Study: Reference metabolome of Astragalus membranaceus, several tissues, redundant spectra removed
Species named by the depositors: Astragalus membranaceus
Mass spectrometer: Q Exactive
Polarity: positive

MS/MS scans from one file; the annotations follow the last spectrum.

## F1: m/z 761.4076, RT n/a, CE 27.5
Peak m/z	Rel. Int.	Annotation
95.086	7	C7H11+
109.102	8	C8H13+
114.092	38
154.180	6
185.042	7	C6H10NaO5+
227.052	7
243.047	56
245.064	34	C8H14NaO7+
271.043	9	C9H12NaO8+
287.038	27	C9H12NaO9+
289.052	60
411.200	10	C19H32NaO8+
425.122	6
453.212	37
477.334	26	C30H46NaO3+
495.348	22	C32H47O4+
621.381	19	C38H53O7+ loss of CH9NaO6
639.387	62	C36H56NaO8+ loss of C3H6O5
657.399	35
663.388	20
669.568	6
675.414	11	C38H59O10+ loss of CH3NaO3
681.398	168	C38H58NaO9+ loss of CH4O4
699.407	95	C38H60NaO10+ loss of CH2O3
717.418	56	C38H62NaO11+ loss of CO2
725.394	45
743.399	123	C39H60NaO12+ loss of H2O
761.408	1000	precursor
## F2: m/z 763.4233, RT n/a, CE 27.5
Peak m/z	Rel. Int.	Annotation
107.086	5
109.102	15	C8H13+
119.086	6	C9H11+
133.101	6	C10H13+
185.042	6	C6H10NaO5+
227.053	6	C8H12NaO6+
229.033	9	C7H10NaO7+
245.063	52	C8H14NaO7+
271.043	9	C9H12NaO8+
289.053	129	C9H14NaO9+
448.458	5
497.361	19	C30H50NaO4+
515.374	9	C32H51O5+
546.234	5
677.423	20	C36H62NaO10+ loss of C3H2O3
684.096	5
701.421	16
719.434	90	C38H64NaO11+ loss of CO2
763.424	1000	precursor
## F3: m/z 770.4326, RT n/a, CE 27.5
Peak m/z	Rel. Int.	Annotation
67.055	162	C5H7+
69.071	76	C5H9+
81.071	298	C6H9+
85.029	105	C4H5O2+
93.070	167	C7H9+
95.086	299	C7H11+
105.070	63	C8H9+
107.086	197	C8H11+
109.102	611	C8H13+
119.086	184	C9H11+
121.101	189	C9H13+
123.117	125	C9H15+
127.039	133	C6H7O3+
133.101	193	C10H13+
135.117	122	C10H15+
145.101	159	C11H13+
147.117	192	C11H15+
159.117	145	C12H15+
161.133	135	C12H17+
173.132	128	C13H17+
175.148	158	C13H19+
185.133	132	C14H17+
433.310	321
451.320	746	C30H43O3+
469.332	1000	C30H45O4+
681.362	63
699.369	68
717.381	74
## F4: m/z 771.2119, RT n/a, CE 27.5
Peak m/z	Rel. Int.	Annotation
97.029	58	C5H5O2+
145.028	180	C9H5O2+
177.055	315	C10H9O3+
301.071	1000	C16H13O6+
## F5: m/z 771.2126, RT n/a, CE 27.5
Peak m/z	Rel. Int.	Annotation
97.029	171	C5H5O2+
145.029	112	C9H5O2+
167.034	102	C8H7O4+
177.055	272	C10H9O3+
291.086	83	C15H15O6+
301.071	1000	C16H13O6+
## F6: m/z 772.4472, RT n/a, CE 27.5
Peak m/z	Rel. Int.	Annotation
71.050	87	C4H7O+
81.071	83	C6H9+
85.029	88	C4H5O2+
95.086	179	C7H11+
107.086	144	C8H11+
109.101	169	C8H13+
119.086	584	C9H11+
121.101	474	C9H13+
123.117	96	C9H15+
125.096	73	C8H13O+
127.039	91	C6H7O3+
127.112	250	C8H15O+
133.101	101	C10H13+
145.101	181	C11H13+
147.117	134	C11H15+
157.101	103	C12H13+
159.117	265	C12H15+
161.133	84	C12H17+
171.117	174	C13H15+
173.132	129	C13H17+
185.132	132	C14H17+
187.148	88	C14H19+
201.164	86	C15H21+
435.325	380
453.336	946	C30H45O3+
471.347	1000	C30H47O4+
489.357	152	C30H49O5+
701.388	77
## F7: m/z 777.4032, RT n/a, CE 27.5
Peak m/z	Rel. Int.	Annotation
89.018	10
218.920	9
245.064	57	C8H14NaO7+
289.051	83
493.326	45
511.340	41	C30H48NaO5+
655.377	36
673.389	77
679.385	11
691.400	21
697.396	65	C38H58NaO10+ loss of CH4O4
715.405	174	C38H60NaO11+ loss of CH2O3
733.406	47
741.374	12
759.385	93
777.402	1000	precursor
## F8: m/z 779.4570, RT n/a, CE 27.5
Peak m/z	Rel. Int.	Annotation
67.055	164	C5H7+
69.034	180	C4H5O+
69.071	231	C5H9+
81.071	288	C6H9+
85.029	448	C4H5O2+
95.086	324	C7H11+
107.086	216	C8H11+
109.102	497	C8H13+
119.086	264	C9H11+
121.102	138	C9H13+
147.117	161	C11H15+
157.101	219	C12H13+
159.117	92	C12H15+
169.101	177	C13H13+
173.132	146	C13H17+
183.117	185	C14H15+
187.148	183	C14H19+
211.148	172	C16H19+
237.164	177	C18H21+
251.179	92	C19H23+
253.195	172	C19H25+
401.320	347
419.331	1000	C30H43O+
437.342	808	C30H45O2+
455.353	281	C30H47O3+
581.382	258
599.394	576
617.402	210
## F9: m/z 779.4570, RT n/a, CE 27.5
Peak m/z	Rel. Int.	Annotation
69.034	215	C4H5O+
69.071	219	C5H9+
81.071	246	C6H9+
85.029	563	C4H5O2+
93.071	168	C7H9+
95.086	434	C7H11+
97.029	215	C5H5O2+
105.070	167	C8H9+
107.086	357	C8H11+
109.102	579	C8H13+
119.086	332	C9H11+
121.101	241	C9H13+
133.102	212	C10H13+
145.102	229	C11H13+
147.117	277	C11H15+
157.101	216	C12H13+
159.117	229	C12H15+
161.132	225	C12H17+
171.117	223	C13H15+
173.133	213	C13H17+
401.321	325	C30H41+
419.331	1000	C30H43O+
437.342	996	C30H45O2+
455.351	407	C30H47O3+
581.383	339	C36H53O6+ loss of C6H14O7
599.394	706	C36H55O7+ loss of C6H12O6
617.406	355	C36H57O8+ loss of C6H10O5
779.455	199	precursor
## F10: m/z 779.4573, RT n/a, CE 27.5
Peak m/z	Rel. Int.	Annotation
67.055	164	C5H7+
69.034	267	C4H5O+
69.071	178	C5H9+
81.071	218	C6H9+
85.029	600	C4H5O2+
95.086	332	C7H11+
97.029	191	C5H5O2+
107.086	284	C8H11+
109.102	597	C8H13+
119.086	302	C9H11+
121.101	268	C9H13+
133.102	166	C10H13+
147.117	189	C11H15+
157.102	182	C12H13+
159.117	169	C12H15+
171.117	187	C13H15+
183.117	185	C14H15+
225.164	179	C17H21+
227.179	166	C17H23+
237.164	231	C18H21+
253.195	185	C19H25+
401.321	292	C30H41+
419.331	1000	C30H43O+
437.342	887	C30H45O2+
455.352	282	C30H47O3+
581.381	233
599.396	761	C36H55O7+ loss of C6H12O6
617.406	498	C36H57O8+ loss of C6H10O5
## F11: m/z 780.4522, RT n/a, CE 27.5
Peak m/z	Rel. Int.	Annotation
67.055	250	C5H7+
69.071	177	C5H9+
81.071	346	C6H9+
93.071	177	C7H9+
95.086	433	C7H11+
107.086	327	C8H11+
109.102	780	C8H13+
119.086	286	C9H11+
121.102	267	C9H13+
123.117	134	C9H15+
133.101	336	C10H13+
135.117	147	C10H15+
145.101	172	C11H13+
147.117	246	C11H15+
157.101	253	C12H13+
159.117	243	C12H15+
161.133	138	C12H17+
171.117	171	C13H15+
173.132	225	C13H17+
175.148	349	C13H19+
187.148	189	C14H19+
227.180	320	C17H23+
239.180	132	C18H23+
419.331	410	C30H43O+
437.343	322	C30H45O2+
461.337	162
479.352	1000	C32H47O3+
497.362	747	C32H49O4+
## F12: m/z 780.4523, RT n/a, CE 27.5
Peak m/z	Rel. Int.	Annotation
67.055	185	C5H7+
69.071	101	C5H9+
81.071	131	C6H9+
93.071	69	C7H9+
95.086	355	C7H11+
107.086	188	C8H11+
109.102	647	C8H13+
119.086	193	C9H11+
121.101	124	C9H13+
123.117	204	C9H15+
133.101	162	C10H13+
145.101	169	C11H13+
147.117	118	C11H15+
151.112	84	C10H15O+
157.101	93	C12H13+
159.117	192	C12H15+
169.102	75	C13H13+
171.117	81	C13H15+
173.133	108	C13H17+
183.117	80	C14H15+
197.133	73	C15H17+
199.148	112	C15H19+
243.211	78	C18H27+
253.195	311	C19H25+
419.332	185	C30H43O+
479.352	596	C32H47O3+
497.363	1000	C32H49O4+
780.448	83	precursor
## F13: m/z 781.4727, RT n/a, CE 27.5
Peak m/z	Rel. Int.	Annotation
81.071	211	C6H9+
85.029	332	C4H5O2+
93.070	144	C7H9+
95.086	341	C7H11+
105.070	192	C8H9+
107.086	244	C8H11+
109.101	500	C8H13+
119.086	200	C9H11+
121.101	199	C9H13+
123.117	116	C9H15+
133.101	175	C10H13+
135.117	189	C10H15+
145.101	180	C11H13+
147.117	189	C11H15+
149.133	132	C11H17+
157.101	121	C12H13+
159.117	236	C12H15+
161.132	219	C12H17+
171.117	186	C13H15+
173.133	186	C13H17+
185.133	139	C14H17+
187.148	166	C14H19+
267.211	266	C20H27+
403.336	354	C30H43+
421.347	1000	C30H45O+
439.357	373	C30H47O2+
583.401	164	C36H55O6+ loss of C6H14O7
601.413	222	C36H57O7+ loss of C6H12O6
## F14: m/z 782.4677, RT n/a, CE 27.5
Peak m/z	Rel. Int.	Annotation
67.055	268	C5H7+
69.071	248	C5H9+
81.071	372	C6H9+
85.029	255	C4H5O2+
93.070	210	C7H9+
95.086	603	C7H11+
105.070	256	C8H9+
107.086	382	C8H11+
109.102	1000	C8H13+
119.086	396	C9H11+
121.101	380	C9H13+
123.117	230	C9H15+
133.101	280	C10H13+
135.117	254	C10H15+
145.101	413	C11H13+
147.117	381	C11H15+
159.117	400	C12H15+
161.133	384	C12H17+
173.132	393	C13H17+
175.148	199	C13H19+
187.148	346	C14H19+
199.148	214	C15H19+
201.164	292	C15H21+
403.336	716	C30H43+
421.346	897	C30H45O+
463.357	397	C32H47O2+
481.368	487	C32H49O3+
669.401	260	C39H57O9+ loss of C2H11NO4
## F15: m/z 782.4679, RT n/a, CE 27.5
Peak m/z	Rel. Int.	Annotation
67.055	181	C5H7+
81.071	369	C6H9+
85.029	239	C4H5O2+
93.070	182	C7H9+
95.086	518	C7H11+
105.070	212	C8H9+
107.086	424	C8H11+
109.102	1000	C8H13+
119.086	342	C9H11+
121.102	395	C9H13+
123.117	313	C9H15+
127.039	190	C6H7O3+
133.101	224	C10H13+
135.117	194	C10H15+
145.101	322	C11H13+
147.117	363	C11H15+
159.117	338	C12H15+
161.132	384	C12H17+
173.132	426	C13H17+
175.148	206	C13H19+
185.132	181	C14H17+
187.148	314	C14H19+
199.148	249	C15H19+
201.164	364	C15H21+
403.336	653	C30H43+
421.347	890	C30H45O+
463.357	295	C32H47O2+
481.368	535	C32H49O3+
## F16: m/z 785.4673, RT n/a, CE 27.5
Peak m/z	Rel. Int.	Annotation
69.034	68	C4H5O+
71.050	275	C4H7O+
73.029	61	C3H5O2+
81.071	105	C6H9+
83.086	91	C6H11+
85.065	122	C5H9O+
95.086	87	C7H11+
97.102	163	C7H13+
107.086	360	C8H11+
109.101	211	C8H13+
119.086	91	C9H11+
121.102	83	C9H13+
123.117	173	C9H15+
125.096	575	C8H13O+
127.112	90	C8H15O+
133.101	67	C10H13+
141.128	92	C9H17O+
143.107	1000	C8H15O2+
145.101	77	C11H13+
147.117	135	C11H15+
159.117	85	C12H15+
173.133	88	C13H17+
185.132	83
187.148	74	C14H19+
419.331	154	C30H43O+
437.341	316	C30H45O2+
455.350	224
473.363	68	C30H49O4+
## F17: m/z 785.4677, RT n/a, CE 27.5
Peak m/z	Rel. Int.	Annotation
57.034	77	C3H5O+
69.034	184	C4H5O+
71.050	270	C4H7O+
73.029	274	C3H5O2+
81.071	168	C6H9+
85.029	247	C4H5O2+
95.086	223	C7H11+
97.029	220	C5H5O2+
97.102	212	C7H13+
107.086	480	C8H11+
109.102	377	C8H13+
115.039	160	C5H7O3+
119.086	198	C9H11+
121.102	199	C9H13+
123.117	262	C9H15+
125.097	454	C8H13O+
127.112	219	C8H15O+
133.102	82	C10H13+
143.107	1000	C8H15O2+
147.117	324	C11H15+
159.117	95	C12H15+
171.116	90	C13H15+
185.132	96	C14H17+
419.329	293
437.341	815	C30H45O2+
455.351	710	C30H47O3+
473.360	171
785.459	110
## F18: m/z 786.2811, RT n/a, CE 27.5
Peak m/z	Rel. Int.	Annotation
69.034	59	C4H5O+
81.034	59	C5H5O+
85.029	111	C4H5O2+
87.008	45	C3H3O3+
97.029	35
109.029	67	C6H5O2+
119.086	37
127.039	73	C6H7O3+
131.049	169	C9H7O+
137.060	884	C8H9O2+
147.080	84	C10H11O+
161.060	137	C10H9O2+
163.075	348	C10H11O2+
175.075	1000	C11H11O2+
187.076	49	C12H11O2+
199.075	96	C13H11O2+
201.091	54	C13H13O2+
231.081	60	C17H11O+
251.107	95	C17H15O2+
259.075	63	C18H11O2+
263.106	72
279.101	51	C18H15O3+
291.102	144	C19H15O3+
311.128	93	C19H19O4+
323.128	248	C20H19O4+
325.143	319	C20H21O4+
341.138	42	C20H21O5+
589.192	206	C29H33O13+ loss of C6H15NO6
## F19: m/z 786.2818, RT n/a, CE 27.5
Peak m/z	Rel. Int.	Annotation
69.034	67	C4H5O+
81.034	74	C5H5O+
85.029	159	C4H5O2+
87.008	46	C3H3O3+
97.029	72	C5H5O2+
99.045	41	C5H7O2+
105.019	40	C3H5O4+
109.029	83	C6H5O2+
127.039	121	C6H7O3+
137.060	1000	C8H9O2+
159.029	46	C6H7O5+
161.060	162	C10H9O2+
163.075	41	C10H11O2+
175.075	417	C11H11O2+
187.075	187	C12H11O2+
199.076	63	C13H11O2+
219.081	82	C16H11O+
247.075	74	C17H11O2+
251.107	332	C17H15O2+
279.101	249	C18H15O3+
291.101	124	C19H15O3+
311.128	432	C19H19O4+
323.128	211	C20H19O4+
341.139	121	C20H21O5+
523.160	58
541.172	73
559.181	207	C28H31O12+
589.191	207	C29H33O13+ loss of C6H15NO6
## F20: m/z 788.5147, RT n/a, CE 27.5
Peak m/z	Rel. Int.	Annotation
57.034	231	C3H5O+
69.034	348	C4H5O+
73.029	558	C3H5O2+
81.071	272	C6H9+
85.029	565	C4H5O2+
93.071	213	C7H9+
95.086	419	C7H11+
97.029	737	C5H5O2+
107.086	315	C8H11+
109.102	466	C8H13+
115.039	354	C5H7O3+
119.086	327	C9H11+
121.101	355	C9H13+
123.117	233	C9H15+
133.101	283	C10H13+
135.117	303	C10H15+
145.101	197	C11H13+
147.117	258	C11H15+
159.117	261	C12H15+
161.132	203	C12H17+
187.148	284	C14H19+
189.164	291	C14H21+
201.164	330	C15H21+
203.179	201	C15H23+
423.362	870	C30H47O+
441.372	1000	C30H49O2+
459.383	544	C30H51O3+
477.393	307	C30H53O4+

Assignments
F1 (761.4076): Likely formula C39H62O13 ([M+Na]+, ion C39H62NaO13+). Confidence 0.97.
F2 (763.4233): Likely formula C39H64O13 ([M+Na]+, ion C39H64NaO13+). Confidence 0.98.
F3 (770.4326): Likely formula C39H60O14 ([M+NH4]+, ion C39H64NO14+). Confidence 0.96.
F4 (771.2119): Ion formula C37H39O18+; adduct and structure open. Likely class: Flavonoids.
F5 (771.2126): Ion formula C37H39O18+; adduct and structure open. Likely class: Flavonoids.
F6 (772.4472): Likely formula C39H62O14 ([M+NH4]+, ion C39H66NO14+).
F7 (777.4032): Ion formula C39H62NaO14+; adduct and structure open.
F8 (779.4570): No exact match. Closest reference: Saikosaponin A, CC1OC(OC2CCC3(C)C(CCC4(C)C3C=CC35OCC6(CCC(C)(C)CC63)C(O)CC45C)C2(C)CO)C(O)C(OC2OC(CO)C(O)C(O)C2O)C1O ([M+H]+ 781.4733), shifted by -2.0157 (-H2). Formula C42H66O13, [M+H]+. The formula is firmer than the structure.
F9 (779.4570): Ion formula C42H67O13+; adduct and structure open. Likely class: Steroids and steroid derivatives. Confidence 1.00.
F10 (779.4573): Ion formula C42H67O13+; adduct and structure open. Likely class: Steroids and steroid derivatives. Confidence 1.00.
F11 (780.4522): Likely formula C41H62O13 ([M+NH4]+, ion C41H66NO13+).
F12 (780.4523): Likely formula C41H62O13 ([M+NH4]+, ion C41H66NO13+). Confidence 0.95.
F13 (781.4727): Ion formula C42H69O13+; adduct and structure open.
F14 (782.4677): Likely formula C41H64O13 ([M+NH4]+, ion C41H68NO13+).
F15 (782.4679): Likely formula C41H64O13 ([M+NH4]+, ion C41H68NO13+).
F16 (785.4673): Likely formula C41H68O14 ([M+H]+, ion C41H69O14+).
F17 (785.4677): Likely formula C41H68O14 ([M+H]+, ion C41H69O14+). Confidence 0.95.
F18 (786.2811): Likely formula C35H44O19 ([M+NH4]+, ion C35H48NO19+). Confidence 0.96.
F19 (786.2818): Likely formula C35H44O19 ([M+NH4]+, ion C35H48NO19+).
F20 (788.5147): Likely formula C41H70O13 ([M+NH4]+, ion C41H74NO13+).
